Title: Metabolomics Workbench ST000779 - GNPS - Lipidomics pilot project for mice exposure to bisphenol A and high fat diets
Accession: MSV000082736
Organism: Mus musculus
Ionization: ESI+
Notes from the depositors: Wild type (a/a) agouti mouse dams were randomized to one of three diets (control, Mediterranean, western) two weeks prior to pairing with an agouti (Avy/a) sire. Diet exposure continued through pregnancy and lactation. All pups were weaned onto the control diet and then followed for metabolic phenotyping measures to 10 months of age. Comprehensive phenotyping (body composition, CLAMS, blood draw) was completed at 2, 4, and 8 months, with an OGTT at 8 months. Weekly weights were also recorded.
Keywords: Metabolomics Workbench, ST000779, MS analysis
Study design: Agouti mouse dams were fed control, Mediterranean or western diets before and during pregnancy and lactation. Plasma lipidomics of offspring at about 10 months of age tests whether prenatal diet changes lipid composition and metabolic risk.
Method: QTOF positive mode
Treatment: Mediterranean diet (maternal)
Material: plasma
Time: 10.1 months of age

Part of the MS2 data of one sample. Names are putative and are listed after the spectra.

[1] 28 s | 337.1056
277.0838	100	C16H14NaO3+ loss of C2H4O2
337.1054	82	C18H18NaO5+ precursor
254.9750	12
138.9386	4
236.9159	3
238.9135	3
[2] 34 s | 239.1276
163.0759	100	C10H11O2+ loss of C3H8O2
105.0344	36	C7H5O+
232.9938	27
59.0520	17
228.1961	12
187.1285	8
233.2007	6
175.1484	4
193.1595	3
161.0927	3
197.0999	3
53.0480	3
53.0416	2
77.0440	2
211.1691	2
117.0903	2
[3] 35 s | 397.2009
397.2026	100	C24H29O5+ precursor
119.0861	62	C9H11+
344.2670	15
135.0801	8	C9H11O+
83.0518	6
151.0768	6
263.1282	6	C15H19O4+
133.1017	4	C10H13+
199.1116	3	C14H15O+
149.0224	3
59.0651	2
171.1145	2
150.0288	1
129.0552	1
[4] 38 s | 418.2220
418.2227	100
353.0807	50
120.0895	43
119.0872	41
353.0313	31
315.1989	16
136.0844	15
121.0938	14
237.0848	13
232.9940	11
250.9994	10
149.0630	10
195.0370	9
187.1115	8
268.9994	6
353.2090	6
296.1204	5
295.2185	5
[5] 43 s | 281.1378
135.0809	100	C9H11O+
281.1395	49	C15H21O5+ precursor
107.0868	36	C8H11+
69.0362	24
147.0657	16	C6H11O4+
129.0549	7	C6H9O3+
85.0301	7
57.0367	6
91.0556	6
83.0509	6
111.0448	5	C6H7O2+
119.0865	5	C9H11+
61.0316	4
91.0402	3
105.0707	3
55.0581	2

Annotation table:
1 (337.1056): Ion C18H18NaO5+, likely [M+Na]+ of C18H18O5; structure open.
2 (239.1276): Ion C13H19O4+, likely [M+H]+ of C13H18O4; structure open.
Ranked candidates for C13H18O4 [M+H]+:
- 1-(2-hydroxypropoxy)propan-2-yl benzoate, CC(O)COCC(C)OC(=O)c1ccccc1, p=0.09
- 3-(3-hydroxypropoxy)propyl benzoate, O=C(OCCCOCCCO)c1ccccc1, p=0.04
- something else, p=0.87
3 (397.2009): The ion is C24H29O5+.
Ranked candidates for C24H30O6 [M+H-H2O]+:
- Dimethyldibenzylidene sorbitol, Cc1ccc(C2OC3COC(c4ccc(C)c(C)c4)OC3C(C(O)CO)O2)cc1C, p=0.21
- Cc1ccc(C)c(C2OC3COC(c4cc(C)ccc4C)OC3C(C(O)CO)O2)c1, p=0.07
- something else, p=0.72
4 (418.2220): No confident match or formula.
5 (281.1378): The ion is C15H21O5+.
Ranked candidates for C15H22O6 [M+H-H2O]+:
- Cc1ccc(C2OC(CO)C(O)C(C(O)CO)O2)cc1C, p=0.27
- Cc1ccc(C2OCC(O)C(C(O)C(O)CO)O2)cc1C, p=0.09
- Cc1ccc(C2OCC(O)C(C(O)C(O)CO)O2)c(C)c1, p=0.07
- something else, p=0.57
